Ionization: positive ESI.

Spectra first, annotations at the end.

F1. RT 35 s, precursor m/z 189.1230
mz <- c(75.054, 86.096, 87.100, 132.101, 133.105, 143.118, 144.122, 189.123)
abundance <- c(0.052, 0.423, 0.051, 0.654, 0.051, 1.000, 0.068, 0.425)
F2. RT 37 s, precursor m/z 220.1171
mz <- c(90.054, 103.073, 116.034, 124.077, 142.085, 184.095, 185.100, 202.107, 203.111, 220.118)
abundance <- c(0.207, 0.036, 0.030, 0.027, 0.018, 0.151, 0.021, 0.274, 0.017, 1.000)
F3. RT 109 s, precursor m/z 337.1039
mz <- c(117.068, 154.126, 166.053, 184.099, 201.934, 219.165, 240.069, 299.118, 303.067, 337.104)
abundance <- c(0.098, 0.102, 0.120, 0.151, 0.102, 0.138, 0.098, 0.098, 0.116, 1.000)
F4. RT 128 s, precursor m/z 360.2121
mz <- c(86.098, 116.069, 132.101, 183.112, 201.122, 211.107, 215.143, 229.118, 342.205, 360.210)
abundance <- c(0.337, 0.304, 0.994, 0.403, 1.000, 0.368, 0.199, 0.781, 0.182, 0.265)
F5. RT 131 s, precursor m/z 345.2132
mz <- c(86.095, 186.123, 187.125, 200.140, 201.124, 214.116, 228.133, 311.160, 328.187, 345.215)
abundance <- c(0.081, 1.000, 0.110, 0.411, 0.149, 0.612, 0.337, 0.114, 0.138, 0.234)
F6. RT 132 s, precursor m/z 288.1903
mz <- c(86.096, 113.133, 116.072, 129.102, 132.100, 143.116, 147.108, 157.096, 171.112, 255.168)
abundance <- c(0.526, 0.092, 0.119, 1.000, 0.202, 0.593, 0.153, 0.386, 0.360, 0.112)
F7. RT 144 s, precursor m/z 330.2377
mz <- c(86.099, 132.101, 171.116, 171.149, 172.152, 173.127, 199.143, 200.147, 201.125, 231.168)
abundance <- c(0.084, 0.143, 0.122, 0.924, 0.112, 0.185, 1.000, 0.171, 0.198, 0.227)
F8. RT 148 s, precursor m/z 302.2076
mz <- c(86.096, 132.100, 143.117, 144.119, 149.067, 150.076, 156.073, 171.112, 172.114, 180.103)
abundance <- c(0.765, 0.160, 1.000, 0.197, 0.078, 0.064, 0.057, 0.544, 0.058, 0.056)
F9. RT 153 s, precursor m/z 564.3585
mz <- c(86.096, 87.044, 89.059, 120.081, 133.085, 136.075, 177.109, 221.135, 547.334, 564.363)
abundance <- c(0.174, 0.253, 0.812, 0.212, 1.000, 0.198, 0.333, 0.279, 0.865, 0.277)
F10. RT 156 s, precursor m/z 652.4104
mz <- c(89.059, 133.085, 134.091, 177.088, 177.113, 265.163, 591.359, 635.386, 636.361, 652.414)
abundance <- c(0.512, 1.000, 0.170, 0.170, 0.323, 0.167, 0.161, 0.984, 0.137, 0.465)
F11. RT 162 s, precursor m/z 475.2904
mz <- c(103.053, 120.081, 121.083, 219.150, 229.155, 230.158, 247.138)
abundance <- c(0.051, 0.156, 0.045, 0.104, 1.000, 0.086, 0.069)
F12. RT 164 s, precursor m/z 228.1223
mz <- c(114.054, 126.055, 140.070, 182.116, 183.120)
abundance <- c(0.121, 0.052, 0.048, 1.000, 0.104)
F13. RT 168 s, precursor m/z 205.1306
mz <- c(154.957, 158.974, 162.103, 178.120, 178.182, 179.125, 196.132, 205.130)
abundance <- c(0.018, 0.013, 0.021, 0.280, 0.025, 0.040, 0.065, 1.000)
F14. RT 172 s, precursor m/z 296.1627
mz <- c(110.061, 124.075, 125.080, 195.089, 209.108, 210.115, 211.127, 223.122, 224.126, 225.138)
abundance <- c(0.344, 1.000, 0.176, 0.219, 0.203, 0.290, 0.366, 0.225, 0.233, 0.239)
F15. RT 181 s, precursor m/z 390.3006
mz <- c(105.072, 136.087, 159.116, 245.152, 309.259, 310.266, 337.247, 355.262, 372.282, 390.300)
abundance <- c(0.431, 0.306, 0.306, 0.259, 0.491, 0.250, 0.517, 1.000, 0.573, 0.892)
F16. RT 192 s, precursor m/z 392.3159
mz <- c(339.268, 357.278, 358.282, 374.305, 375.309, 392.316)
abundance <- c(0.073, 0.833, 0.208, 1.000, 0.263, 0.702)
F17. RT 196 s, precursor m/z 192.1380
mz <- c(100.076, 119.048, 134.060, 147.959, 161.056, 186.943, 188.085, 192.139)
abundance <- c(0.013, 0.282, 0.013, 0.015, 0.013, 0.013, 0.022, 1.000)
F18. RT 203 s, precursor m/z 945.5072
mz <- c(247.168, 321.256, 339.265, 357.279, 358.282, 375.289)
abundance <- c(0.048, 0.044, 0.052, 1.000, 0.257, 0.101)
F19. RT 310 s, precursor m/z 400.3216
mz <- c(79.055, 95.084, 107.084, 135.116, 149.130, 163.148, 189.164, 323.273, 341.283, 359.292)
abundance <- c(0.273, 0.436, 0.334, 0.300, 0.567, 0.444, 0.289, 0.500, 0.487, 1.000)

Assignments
F1 (189.1230): Ion C8H17N2O3+, likely [M+H]+ of C8H16N2O3; structure open. Likely class: Carboxylic acids and derivatives. Confidence 0.94.
Peaks: m/z 86.096 C5H12N+ | m/z 132.101 C6H14NO2+ (C2H3NO lost) | m/z 143.118 C7H15N2O+ (CH2O2 lost) | m/z 189.123 C8H17N2O3+ precursor
Structure candidates for C8H16N2O3 [M+H]+, most likely first: Gly-Ile, CCC(C)C(NC(=O)CN)C(=O)O (0.15) | Gly-Leu, CC(C)CC(NC(=O)CN)C(=O)O (0.12) | none of these (0.73)
F2 (220.1171): Formula C9H17NO5, ion [M+H]+. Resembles pantothenic acid (CC(C)(CO)C(O)C(=O)NCCC(=O)O) but not peak for peak; possibly an isomer.
Peaks: m/z 90.054 C3H8NO2+ | m/z 116.034 C4H6NO3+ | m/z 142.085 C7H12NO2+ (C2H6O3 lost) | m/z 184.095 C9H14NO3+ (2 H2O lost) | m/z 202.107 C9H16NO4+ (H2O lost) | m/z 220.118 C9H18NO5+ precursor
F3 (337.1039): Not annotated.
F4 (360.2121): Ion C16H30N3O6+, likely [M+H]+ of C16H29N3O6; structure open.
Peaks: m/z 132.101 C6H14NO2+ | m/z 183.112 C9H15N2O2+ | m/z 201.122 C9H17N2O3+ | m/z 211.107 C10H15N2O3+ | m/z 215.143 C15H19O+ | m/z 229.118 C10H17N2O4+ | m/z 360.210 C16H30N3O6+ precursor
F5 (345.2132): Ion C15H29N4O5+, likely [M+H]+ of C15H28N4O5; structure open.
Peaks: m/z 86.095 C5H12N+ | m/z 186.123 C8H16N3O2+ | m/z 201.124 C12H15N3+• | m/z 228.133 C10H18N3O3+ | m/z 328.187 C15H26N3O5+ (NH3 lost) | m/z 345.215 C15H29N4O5+ precursor
F6 (288.1903): Ion C13H26N3O4+, likely [M+H]+ of C13H25N3O4; structure open. Confidence 0.93.
Peaks: m/z 86.096 C5H12N+ | m/z 113.133 C8H17+ | m/z 129.102 C6H13N2O+ | m/z 143.116 C7H15N2O+ | m/z 157.096 C7H13N2O2+ | m/z 171.112 C8H15N2O2+
Structure candidates for C13H25N3O4 [M+H]+, most likely first: Gly-Val-Leu, CC(C)CC(NC(=O)C(NC(=O)CN)C(C)C)C(=O)O (0.16) | Gly-Leu-Val, CC(C)CC(NC(=O)CN)C(=O)NC(C(=O)O)C(C)C (0.11) | Gly-Val-Ile, CCC(C)C(NC(=O)C(NC(=O)CN)C(C)C)C(=O)O (0.09) | Gly-Ile-Val, CCC(C)C(NC(=O)CN)C(=O)NC(C(=O)O)C(C)C (0.07) | none of these (0.57)
F7 (330.2377): Ion C16H32N3O4+, likely [M+H]+ of C16H31N3O4; structure open.
Peaks: m/z 132.101 C6H14NO2+ | m/z 171.116 C13H15+ | m/z 171.149 C9H19N2O+ | m/z 173.127 C8H17N2O2+ | m/z 199.143 C10H19N2O2+ | m/z 201.125 C14H17O+ | m/z 231.168 C11H23N2O3+ (C5H9NO lost)
Structure candidates for C16H31N3O4 [M+H]+, most likely first: Val-Val-Ile, CCC(C)C(NC(=O)C(NC(=O)C(N)C(C)C)C(C)C)C(=O)O (0.16) | Val-Val-Leu, CC(C)CC(NC(=O)C(NC(=O)C(N)C(C)C)C(C)C)C(=O)O (0.12) | none of these (0.72)
F8 (302.2076): Ion C14H28N3O4+, likely [M+H]+ of C14H27N3O4; structure open.
Peaks: m/z 86.096 C5H12N+ | m/z 143.117 C7H15N2O+ | m/z 150.076 C5H12NO4+ | m/z 171.112 C8H15N2O2+
Structure candidates for C14H27N3O4 [M+H]+, most likely first: Gly-Ile-Ile, CCC(C)C(NC(=O)C(NC(=O)CN)C(C)CC)C(=O)O (0.17) | Gly-Leu-Ile, CCC(C)C(NC(=O)C(CC(C)C)NC(=O)CN)C(=O)O (0.05) | Gly-Ile-Leu, CCC(C)C(NC(=O)CN)C(=O)NC(CC(C)C)C(=O)O (0.04) | none of these (0.74)
F9 (564.3585): Ion formula C24H54NO13+; adduct and structure open. Confidence 0.99.
Peaks: m/z 87.044 C4H7O2+ | m/z 89.059 C4H9O2+ | m/z 133.085 C6H13O3+ | m/z 547.334 C24H51O13+ (NH3 lost) | m/z 564.363 C24H54NO13+ precursor
F10 (652.4104): Ion formula C28H62NO15+; adduct and structure open.
Peaks: m/z 89.059 C4H9O2+ | m/z 133.085 C6H13O3+ | m/z 177.113 C11H15NO+• | m/z 265.163 C12H25O6+ | m/z 591.359 C26H55O14+ (C2H7NO lost) | m/z 635.386 C28H59O15+ (NH3 lost) | m/z 652.414 C28H62NO15+ precursor
F11 (475.2904): Ion C25H39N4O5+, likely [M+H]+ of C25H38N4O5; structure open.
Peaks: m/z 120.081 C8H10N+ | m/z 219.150 C13H19N2O+ | m/z 229.155 C11H21N2O3+ | m/z 247.138 C9H19N4O4+
Structure candidates for C25H38N4O5 [M+H]+, most likely first: CCC(C)C(NC(=O)C1CCCN1C(=O)C(Cc1ccccc1)NC(=O)C(N)C(C)C)C(=O)O (in silico) (0.12) | CC(C)CC(NC(=O)C1CCCN1C(=O)C(Cc1ccccc1)NC(=O)C(N)C(C)C)C(=O)O (in silico) (0.05) | none of these (0.83)
F12 (228.1223): Ion C11H18NO4+, likely [M+H]+ of C11H17NO4; structure open. Confidence 0.94.
Peaks: m/z 114.054 C5H8NO2+ | m/z 126.055 C6H8NO2+ | m/z 140.070 C7H10NO2+ (C4H8O2 lost) | m/z 182.116 C10H16NO2+ (CH2O2 lost)
Structure candidates for C11H17NO4 [M+H]+, most likely first: 2-(2,6-dioxopiperidin-1-yl)-4-methylpentanoic acid, CC(C)CC(C(=O)O)N1C(=O)CCCC1=O (0.14) | 2-(2,6-dioxopiperidin-1-yl)-3-methylpentanoic acid, CCC(C)C(C(=O)O)N1C(=O)CCCC1=O (0.14) | 2-(2,6-dioxopiperidin-1-yl)hexanoic acid, CCCCC(C(=O)O)N1C(=O)CCCC1=O (0.08) | none of these (0.64)
F13 (205.1306): Ion formula C10H18N2NaO+; adduct and structure open.
Peaks: m/z 178.120 C9H17NNaO+ (HCN lost) | m/z 205.130 C10H18N2NaO+ precursor
F14 (296.1627): No confident match or formula.
F15 (390.3006): Ion formula C24H40NO3+; adduct and structure open. Confidence 0.98.
Peaks: m/z 136.087 C9H12O+• | m/z 159.116 C12H15+ | m/z 245.152 C16H21O2+ | m/z 309.259 C23H33+ (CH7NO3 lost) | m/z 310.266 C23H34+• | m/z 355.262 C24H35O2+ (H2O + NH3 lost) | m/z 390.300 C24H40NO3+ precursor
F16 (392.3159): Ion C24H42NO3+, likely [M+H]+ of C24H41NO3; structure open. Confidence 0.98.
Peaks: m/z 339.268 C24H35O+ (2 H2O + NH3 lost) | m/z 357.278 C24H37O2+ (H2O + NH3 lost) | m/z 374.305 C24H40NO2+ (H2O lost) | m/z 392.316 C24H42NO3+ precursor
Structure candidates for C24H41NO3 [M+H]+, most likely first: CC(CCC(=O)O)C1CCC2C3CCC4CC(N)CCC4(C)C3CC(O)C12C (0.06) | CC(CCC(=O)O)C1CCC2C3C(O)CC4CC(N)CCC4(C)C3CCC12C (0.05) | none of these (0.89)
F17 (192.1380): Ion formula C12H18NO+; adduct and structure open.
Peaks: m/z 119.048 C8H7O+ (C4H11N lost) | m/z 134.060 C8H8NO+ (C4H10 lost) | m/z 192.139 C12H18NO+ precursor
F18 (945.5072): Ion formula C48H81O14S2+; adduct and structure open. Likely class: Steroids and steroid derivatives.
Peaks: m/z 247.168 C16H23O2+ | m/z 321.256 C24H33+ | m/z 339.265 C24H35O+
Structure candidates for C24H40O7S [2M+H]+, most likely first: Ursodeoxycholic acid 3-sulfate, CC(CCC(=O)O)C1CCC2C3C(O)CC4CC(OS(=O)(=O)O)CCC4(C)C3CCC12C (0.13) | CC(CCC(=O)O)C1CCC2C3CCC4CC(OS(=O)(=O)O)CCC4(C)C3CC(O)C12C (0.12) | deoxycholic acid 12-sulfate, CC(CCC(=O)O)C1CCC2C3CCC4CC(O)CCC4(C)C3CC(OS(=O)(=O)O)C12C (0.06) | Chenodeoxycholic acid sulfate, CC(CCC(=O)O)C1CCC2C3C(OS(=O)(=O)O)CC4CC(O)CCC4(C)C3CCC12C (0.04) | none of these (0.65)
F19 (400.3216): Ion formula C26H42NO2+; adduct and structure open. Confidence 0.97.
Peaks: m/z 79.055 C6H7+ | m/z 95.084 C7H11+ | m/z 107.084 C8H11+ | m/z 135.116 C10H15+ | m/z 163.148 C12H19+ | m/z 189.164 C14H21+ | m/z 323.273 C24H35+ (C2H7NO2 lost) | m/z 341.283 C24H37O+ (C2H5NO lost) | m/z 359.292 C24H39O2+ (C2H3N lost)
